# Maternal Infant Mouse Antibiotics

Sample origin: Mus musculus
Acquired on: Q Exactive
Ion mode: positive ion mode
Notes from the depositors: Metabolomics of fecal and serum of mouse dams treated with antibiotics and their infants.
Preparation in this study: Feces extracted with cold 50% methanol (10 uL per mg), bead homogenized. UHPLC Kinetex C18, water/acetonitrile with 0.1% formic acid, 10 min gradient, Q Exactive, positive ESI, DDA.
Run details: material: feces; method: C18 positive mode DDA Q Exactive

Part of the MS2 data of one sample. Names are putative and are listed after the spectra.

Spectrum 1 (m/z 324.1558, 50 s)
116.0708:100[C5H10NO2+] 70.0655:87[C4H8N+] 181.0973:49[C9H13N2O2+] 209.0923:24[C10H13N2O3+] 84.0446:11[C4H6NO+] 162.0551:8[C9H8NO2+] 117.0739:5 213.0484:4 71.0688:4 84.0810:3 115.0756:3 136.0760:3 182.1008:3 213.1239:2 181.1336:2 210.0962:2 179.1181:2 207.1129:2 102.0916:2 69.0703:2 192.1024:2 168.0630:2 130.0865:2 190.0502:2 91.8915:2 86.0966:2 110.0715:1 163.1228:1
Spectrum 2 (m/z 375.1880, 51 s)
133.0610:100[C4H9N2O3+] 244.0931:71[C9H14N3O5+] 129.0661:42[C5H9N2O2+] 86.0966:41[C5H12N+] 70.0292:36[C3H4NO+] 229.0646:32 84.0447:28[C4H6NO+] 147.0767:18[C5H11N2O3+] 181.0613:17[C8H9N2O3+] 132.1021:16[C6H14NO2+] 226.0829:16[C9H12N3O4+] 216.0984:15[C8H14N3O4+] 198.0876:14[C8H12N3O3+] 87.0555:14[C3H7N2O+] 243.1346:13[C11H19N2O4+] 165.0548:9[C9H9O3+] 84.0810:7[C5H10N+] 197.1286:7[C10H17N2O2+] 116.0708:7[C5H10NO2+] 72.0812:6[C4H10N+] 286.0861:6 245.0964:6 104.0529:6 198.1130:6[C10H16NO3+] 294.1455:6[C14H20N3O4+] 124.0397:6[C6H6NO2+] 83.0606:6[C4H7N2+] 105.0336:6[C7H5O+]
Spectrum 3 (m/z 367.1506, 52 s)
229.0975:100[C13H13N2O2+] 188.0708:86[C11H10NO2+] 146.0603:45[C9H8NO+] 349.1400:44 332.1136:38[C17H18NO6+] 144.0811:38[C10H10N+] 156.0811:37[C11H10N+] 276.1234:26[C15H18NO4+] 130.0654:25[C9H8N+] 258.1130:22[C15H16NO3+] 162.0552:18 85.0286:17[C4H5O2+] 132.0810:17[C9H10N+] 202.0864:17[C12H12NO2+] 218.0663:16[C8H12NO6+] 331.1293:16 230.1009:15 168.0811:14[C12H10N+] 183.0921:12[C12H11N2+] 116.0708:11 189.0742:10 230.0820:10[C13H12NO3+] 271.1082:10 170.0602:10[C11H8NO+] 235.0829:9 303.1341:9[C16H19N2O4+] 333.1169:8 254.0816:7
Spectrum 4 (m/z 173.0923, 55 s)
99.0554:100[C4H7N2O+] 173.0922:37[precursor] 141.0660:19[C6H9N2O2+] 113.0598:11[C6H9O2+] 98.0602:10[C5H8NO+] 95.0856:8 101.0234:7[C4H5O3+] 71.0495:5[C4H7O+] 96.0445:5[C5H6NO+] 97.0649:5[C6H9O+] 156.0655:5[C7H10NO3+] 114.0551:5[C5H8NO2+] 56.0500:5[C3H6N+] 100.0587:4 100.1121:4 70.0655:4 130.0865:3 128.0708:3 67.0546:3 88.0759:2 149.9612:2 127.0754:2 115.0393:2 60.0449:2 128.1433:2 139.0755:2 132.9029:2 81.0700:2
Spectrum 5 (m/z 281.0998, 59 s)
136.0621:100[C5H6N5+] 162.0413:66[C6H4N5O+] 120.0657:14[C4H10NO3+] 281.0997:8[precursor] 165.0549:6 137.0654:5 155.1182:4 163.0448:4 183.0654:3 74.0603:3 183.1131:3 102.0552:2 137.0593:2 166.0582:2 184.0687:2 163.0380:1 84.0809:1
Spectrum 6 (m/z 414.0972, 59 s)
159.0920:100[C10H11N2+] 317.1138:56[C16H17N2O5+] 332.1245:29[C16H18N3O5+] 157.0764:27[C10H9N2+] 144.0810:23[C10H10N+] 132.0811:22[C9H10N+] 130.0655:22[C9H8N+] 170.0603:21 334.1405:15[C16H20N3O5+] 162.0552:13[C9H8NO2+] 318.1173:10 84.0446:10[C4H6NO+] 160.0951:9 333.1273:7 102.0552:7[C4H8NO2+] 299.1035:5 148.0609:5[C5H10NO4+] 70.0656:3 131.0686:3 160.0759:3 335.1441:3 145.0844:3 190.0504:3 253.1530:2 91.8913:2 127.0393:2 316.1370:2 147.0440:2
Spectrum 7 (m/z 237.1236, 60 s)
166.0865:100[C9H12NO2+] 192.0657:91[C10H10NO3+] 120.0809:77[C8H10N+] 142.0500:48[C6H8NO3+] 105.0336:48[C7H5O+] 163.0755:41[C10H11O2+] 114.0551:29[C5H8NO2+] 149.0598:29[C9H9O2+] 59.0497:20[C3H7O+] 90.9767:16 221.1286:15 197.0809:12 84.0445:12[C4H6NO+] 237.1234:10[precursor] 148.0761:10[C9H10NO+] 203.0917:10 82.0654:9[C5H8N+] 164.0707:8[C9H10NO2+] 192.1021:7[C11H14NO2+] 114.0915:7[C6H12NO+] 87.0442:7[C4H7O2+] 61.0111:7 148.9906:7 213.9232:6 147.0682:6 129.0548:6[C6H9O3+] 121.0845:6 73.0287:6[C3H5O2+]
Spectrum 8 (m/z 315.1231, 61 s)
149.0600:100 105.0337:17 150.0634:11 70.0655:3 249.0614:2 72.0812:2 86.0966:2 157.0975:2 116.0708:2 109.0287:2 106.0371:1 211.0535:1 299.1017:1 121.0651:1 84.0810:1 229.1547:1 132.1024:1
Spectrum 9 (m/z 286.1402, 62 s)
211.1080:100[C10H15N2O3+] 197.0923:55[C9H13N2O3+] 127.0868:36[C6H11N2O+] 240.1346:35[C11H18N3O3+] 169.0974:34[C8H13N2O2+] 127.0504:29[C5H7N2O2+] 141.1024:27[C7H13N2O+] 172.0719:21[C6H10N3O3+] 85.0398:12[C3H5N2O+] 86.0966:12[C5H12N+] 155.0817:11[C7H11N2O2+] 212.1120:9 99.0554:9[C4H7N2O+] 113.0347:8[C4H5N2O2+] 113.1074:6[C6H13N2+] 69.0703:6[C5H9+] 286.1410:6[precursor] 155.0455:5[C6H7N2O3+] 198.0957:5 70.0656:5[C4H8N+] 90.0551:5[C3H8NO2+] 99.0917:4[C5H11N2+] 241.1384:3 142.1059:3 72.0812:3 128.0901:2 144.0811:2 268.1296:2
Spectrum 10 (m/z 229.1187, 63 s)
155.1181:100[C8H15N2O+] 183.1131:97[C9H15N2O2+] 116.0708:73[C5H10NO2+] 115.0504:56[C4H7N2O2+] 86.0966:53[C5H12N+] 138.0916:21[C8H12NO+] 70.0655:15[C4H8N+] 184.1161:10 69.0702:10[C5H9+] 101.0058:9 114.1028:9 172.0792:9 99.0554:8[C4H7N2O+] 149.0597:8[C9H9O2+] 72.0812:8[C4H10N+] 112.1122:8[C7H14N+] 214.1011:8 156.1213:7 171.0952:7 87.0555:6[C3H7N2O+] 70.0291:6[C3H4NO+] 115.0868:5[C5H11N2O+] 141.1025:4[C7H13N2O+] 113.1074:4 117.0741:3 73.0400:3 98.0237:3 184.0972:3
Spectrum 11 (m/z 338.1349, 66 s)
120.0810:100[C8H10N+] 235.1081:99[C12H15N2O3+] 236.1118:13 218.0816:11[C12H12NO3+] 121.0843:9 130.0653:8[C9H8N+] 263.1025:8[C13H15N2O4+] 189.1026:7[C11H13N2O+] 70.0292:6[C3H4NO+] 223.1088:5[C11H15N2O3+] 74.0239:5[C2H4NO2+] 162.0551:5[C9H8NO2+] 217.0977:5[C12H13N2O2+] 136.0760:4 176.0709:3 87.0555:3 122.0716:3 245.0922:2 172.0759:2 301.1180:2 162.0920:2 264.1058:2 132.0809:2 151.0760:1 119.0731:1 259.1086:1 302.1228:1 219.0848:1
Spectrum 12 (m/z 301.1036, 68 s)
179.0453:100[C8H7N2O3+] 209.0559:34[C9H9N2O4+] 191.0453:33[C9H7N2O3+] 125.0347:33[C5H5N2O2+] 151.0504:17[C7H7N2O2+] 57.0341:10[C3H5O+] 121.0286:9[C7H5O2+] 148.0394:7[C8H6NO2+] 283.0930:7[C12H15N2O6+] 167.0453:7[C7H7N2O3+] 139.0504:6[C6H7N2O2+] 180.0490:6 163.0507:6[C8H7N2O2+] 166.0500:5[C8H8NO3+] 155.0453:5[C6H7N2O3+] 192.0484:5 100.0394:4[C4H6NO2+] 163.0756:4[C10H11O2+] 240.0767:4 153.0661:4[C7H9N2O2+] 85.0285:4 70.0655:4 210.0589:3 120.0446:3 72.0811:3 86.0966:3 158.0814:3 80.0497:2
Spectrum 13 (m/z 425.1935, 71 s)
389.1714:100[C20H25N2O6+] 70.0655:48[C4H8N+] 81.0338:27[C5H5O+] 146.0601:25[C9H8NO+] 214.1074:23[C10H16NO4+] 390.1752:23 341.1516:22 196.0968:21[C10H14NO3+] 263.1397:18[C14H19N2O3+] 407.1818:14[C20H27N2O7+] 371.1627:13 86.0966:11[C5H12N+] 425.1935:9[precursor] 84.0809:8[C5H10N+] 228.0696:8 164.1073:8[C10H14NO+] 180.0658:8[C9H10NO3+] 192.0655:8[C10H10NO3+] 196.1340:8[C11H18NO2+] 230.1379:7 289.8942:7 173.1351:7 120.0807:6[C8H10N+] 178.0866:6[C10H12NO2+] 346.1967:6 85.0284:6[C4H5O2+] 127.0392:6[C6H7O3+] 72.0812:6[C4H10N+]
Spectrum 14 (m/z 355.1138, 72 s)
221.0560:100[C10H9N2O4+] 162.0553:61[C9H8NO2+] 81.0338:31[C5H5O+] 337.1039:28[C15H17N2O7+] 69.0339:24[C4H5O+] 99.0442:14[C5H7O2+] 222.0593:12 71.0495:12[C4H7O+] 355.1147:9[precursor] 190.0501:8[C10H8NO3+] 86.0966:7[C5H12N+] 70.0655:7[C4H8N+] 208.0605:6[C10H10NO4+] 57.0341:5[C3H5O+] 117.0547:5[C5H9O3+] 177.0665:5[C9H9N2O2+] 320.0758:4 163.0584:4 90.9768:4 205.0606:4[C10H9N2O3+] 116.0705:4[C5H10NO2+] 73.0287:4 82.0371:4 127.1117:4 145.1223:3 309.9393:3 203.0455:3 111.9621:3
Spectrum 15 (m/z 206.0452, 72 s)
206.0451:100[precursor] 178.0501:94[C9H8NO3+] 162.0552:22[C9H8NO2+] 188.0707:21 87.0443:17 146.0602:12 101.0599:11 179.0535:8 58.0656:6 147.0655:6 189.0744:6 187.0871:5 136.0759:5 84.0810:5 132.0446:4[C8H6NO+] 149.0238:4[C8H5O3+] 84.9598:4 90.9769:3 73.0650:3 91.8923:3 196.7969:3 86.8629:2 109.0868:2 107.0075:2 85.1217:2 65.9565:2
Spectrum 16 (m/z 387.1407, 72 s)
162.0552:100[C9H8NO2+] 208.0607:35[C10H10NO4+] 190.0501:34[C10H8NO3+] 243.1343:32[C11H19N2O4+] 86.0966:27[C5H12N+] 97.0285:21[C5H5O2+] 192.0658:19[C10H10NO3+] 197.1285:19[C10H17N2O2+] 147.0766:18[C5H11N2O3+] 175.1233:16[C11H15N2+] 72.0811:16[C4H10N+] 70.0655:14[C4H8N+] 163.0582:13 334.0916:13 116.0707:10[C5H10NO2+] 132.1021:9[C6H14NO2+] 127.0390:8[C6H7O3+] 352.1039:7[C16H18NO8+] 129.0661:7[C5H9N2O2+] 258.1081:7 84.0811:7[C5H10N+] 151.0755:6[C9H11O2+] 146.0603:6[C9H8NO+] 237.1242:6[C12H17N2O3+] 84.0446:6[C4H6NO+] 216.1022:6[C13H14NO2+] 209.0641:6 81.0338:5[C5H5O+]
Spectrum 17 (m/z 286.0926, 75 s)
181.0497:100[C9H9O4+] 211.1078:12 182.0529:10 242.0122:9 70.0655:6[C4H8N+] 169.0978:6 162.0552:5[C9H8NO2+] 226.0792:5 86.0965:3 141.1025:3 116.0708:2 130.0864:2 127.0865:2 240.1339:2 225.0759:2 164.0785:2 195.1132:2 85.0399:2 171.0656:2 153.0549:2 163.0758:1 147.0437:1 159.0311:1 111.0442:1 127.0505:1 111.1169:1 258.1212:1 225.8995:1
Spectrum 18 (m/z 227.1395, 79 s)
209.1287:100[C11H17N2O2+] 125.0711:91[C6H9N2O+] 149.0600:57[C9H9O2+] 90.9768:27 116.0707:16[C5H10NO2+] 153.0660:16[C7H9N2O2+] 163.0755:14[C10H11O2+] 211.1078:13[C10H15N2O3+] 210.1325:12 105.0336:11[C7H5O+] 141.1026:10[C7H13N2O+] 227.1396:10[precursor] 105.0700:9[C8H9+] 86.0965:7[C5H12N+] 70.0654:7[C4H8N+] 191.0701:7 126.0745:5 87.0443:5[C4H7O2+] 172.0145:5 72.0811:5[C4H10N+] 110.0162:4 93.0702:4[C7H9+] 192.8915:4 70.0099:3
Spectrum 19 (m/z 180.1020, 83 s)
120.0810:100[C8H10N+ phenylalanine immonium] 111.9685:30 105.0337:28[C7H5O+] 123.0443:10[C7H7O2+] 121.0844:10 139.9634:9 121.0650:8[C8H9O+] 129.9790:6 112.9670:5 157.9741:5 180.1019:4[precursor] 106.0369:4 69.0451:4 108.0446:3 70.9422:3 163.0756:3 79.0546:3 73.0287:2 112.0507:2 85.0286:2 152.0708:2 96.9720:2 123.0804:2 158.9726:2 121.1015:2 91.8907:2 58.0656:2 140.9619:2
Spectrum 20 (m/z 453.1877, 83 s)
277.1549:100[C15H21N2O3+] 136.0759:58[C8H10NO+] 86.0967:32[C5H12N+] 249.1598:14[C14H21N2O2+] 107.0494:14[C7H7O+] 113.0234:9[C5H5O3+] 85.0287:8[C4H5O2+] 278.1586:8 184.0708:7 366.7554:7 406.0394:7 267.3042:7 142.1703:7 79.0989:7 240.9391:6 109.1484:6 302.0196:6 75.0152:6 107.9407:6 126.0346:5

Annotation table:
1 (324.1558): C15H22N3O5+; most likely C15H21N3O5 as [M+H]+. No structure assigned.
Candidates, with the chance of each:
- O=C1CCC(C(=O)N2CCCC2C(=O)N2CCCC2C(=O)O)N1 as [M+H]+ (in silico), p=0.23
- Glu-Pro-Pro, NC(CCC(=O)O)C(=O)N1CCCC1C(=O)N1CCCC1C(=O)O as [M+H-H2O]+, p=0.05
- something else, p=0.72
2 (375.1880): C15H27N4O7+; most likely C15H26N4O7 as [M+H]+. No structure assigned.
3 (367.1506): Formula C17H22N2O7, ion [M+H]+. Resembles 1-beta-D-Glucopyranosyl-L-tryptophan (NC(Cc1cn(C2OC(CO)C(O)C(O)C2O)c2ccccc12)C(=O)O) but not peak for peak; possibly an isomer.
4 (173.0923): C7H13N2O3+; most likely C7H12N2O3 as [M+H]+. No structure assigned.
Candidates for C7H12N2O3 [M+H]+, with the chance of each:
- COC(=O)CC1NC(=O)NC1C (in silico), p=0.16
- something else, p=0.84
5 (281.0998): C10H13N6O4+; most likely C10H12N6O4 as [M+H]+. No structure assigned.
Candidates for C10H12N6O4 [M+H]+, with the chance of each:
- 3-hydroxy-2-(7H-purin-6-ylcarbamoylamino)butanoic acid, CC(O)C(NC(=O)Nc1ncnc2nc[nH]c12)C(=O)O, p=0.44
- something else, p=0.56
6 (414.0972): C16H20N3O8S+; most likely C16H19N3O8S as [M+H]+. No structure assigned. Likely class: Carboxylic acids and derivatives.
Candidates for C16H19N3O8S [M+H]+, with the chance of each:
- O=C(O)CCC(NC(=O)C(Cc1c[nH]c2ccccc12)NS(=O)(=O)O)C(=O)O (in silico), p=0.07
- NC(Cc1c[nH]c2ccccc12)C(=O)NC(CCC(=O)OS(=O)(=O)O)C(=O)O (in silico), p=0.04
- NC(Cc1cn(S(=O)(=O)O)c2ccccc12)C(=O)NC(CCC(=O)O)C(=O)O (in silico), p=0.03
- something else, p=0.86
7 (237.1236): C12H17N2O3+; most likely C12H16N2O3 as [M+H]+. No structure assigned. Confidence 0.74.
Candidates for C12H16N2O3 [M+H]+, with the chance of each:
- Ala-phe, CC(N)C(=O)NC(Cc1ccccc1)C(=O)O, p=0.10
- something else, p=0.90
8 (315.1231): No confident match or formula.
9 (286.1402): Ion formula probably C12H20N3O5+.
10 (229.1187): C10H17N2O4+; most likely C10H16N2O4 as [M+H]+. No structure assigned. Confidence 0.94.
11 (338.1349): C15H20N3O6+; most likely C15H19N3O6 as [M+H]+. No structure assigned.
Candidates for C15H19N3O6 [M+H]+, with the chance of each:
- Asp-Phe-Gly, NC(CC(=O)O)C(=O)NC(Cc1ccccc1)C(=O)NCC(=O)O, p=0.47
- NC(CC(=O)NC(Cc1ccccc1)C(=O)NCC(=O)O)C(=O)O (in silico), p=0.03
- something else, p=0.50
12 (301.1036): C12H17N2O7+; most likely C12H16N2O7 as [M+H]+. No structure assigned. Confidence 0.98.
13 (425.1935): C20H29N2O8+; most likely C20H28N2O8 as [M+H]+. No structure assigned. Confidence 0.95.
Candidates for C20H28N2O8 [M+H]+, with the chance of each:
- O=C(O)C(Cc1ccccc1)NC(=O)C1CCCN1CC(=O)C(O)C(O)C(O)CO (in silico), p=0.10
- O=C(O)C(Cc1ccccc1)NC(=O)C1CCCN1CC1(O)OC(CO)C(O)C1O (in silico), p=0.09
- something else, p=0.81
14 (355.1138): Best formula C15H18N2O8 as [M+H]+; not identified further.
15 (206.0452): C10H8NO4+; most likely C10H7NO4 as [M+H]+. No structure assigned.
Candidates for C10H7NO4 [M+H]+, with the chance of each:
- xanthurenic acid, O=C(O)c1cc(O)c2cccc(O)c2n1, p=0.21
- 6-hydroxykynurenic acid, O=C(O)c1cc(=O)c2cc(O)ccc2[nH]1, p=0.04
- something else, p=0.75
16 (387.1407): C16H23N2O9+; most likely C16H19NO9 as [M+NH4]+. No structure assigned. Confidence 0.93.
17 (286.0926): The ion is C12H16NO7+.
18 (227.1395): C11H19N2O3+; most likely C11H18N2O3 as [M+H]+. No structure assigned.
Candidates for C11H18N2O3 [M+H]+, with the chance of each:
- Cyclo-(L-Pro-4-OH-Leu), CC(C)(O)CC1NC(=O)C2CCCN2C1=O, p=0.08
- cyclo(2-Hydroxy-Pro-Leu), CC(C)CC1NC(=O)C2(O)CCCN2C1=O, p=0.07
- something else, p=0.85
19 (180.1020): Best structure, with high confidence: Methyl l-phenylalaninate, COC(=O)C(N)Cc1ccccc1 (C10H13NO2, [M+H]+). Confidence 0.95.
Candidates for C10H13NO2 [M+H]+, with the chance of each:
- Methyl l-phenylalaninate, COC(=O)C(N)Cc1ccccc1, p=0.95
- something else, p=0.05
20 (453.1877): C21H29N2O9+; most likely C21H28N2O9 as [M+H]+. No structure assigned.
Candidates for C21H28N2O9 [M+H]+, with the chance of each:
- CC(C)CC1NC(=O)C(Cc2ccc(OC3OC(C(=O)O)C(O)C(O)C3O)cc2)NC1=O (in silico), p=0.16
- CCC(C)C1NC(=O)C(Cc2ccc(OC3OC(C(=O)O)C(O)C(O)C3O)cc2)NC1=O (in silico), p=0.05
- something else, p=0.79
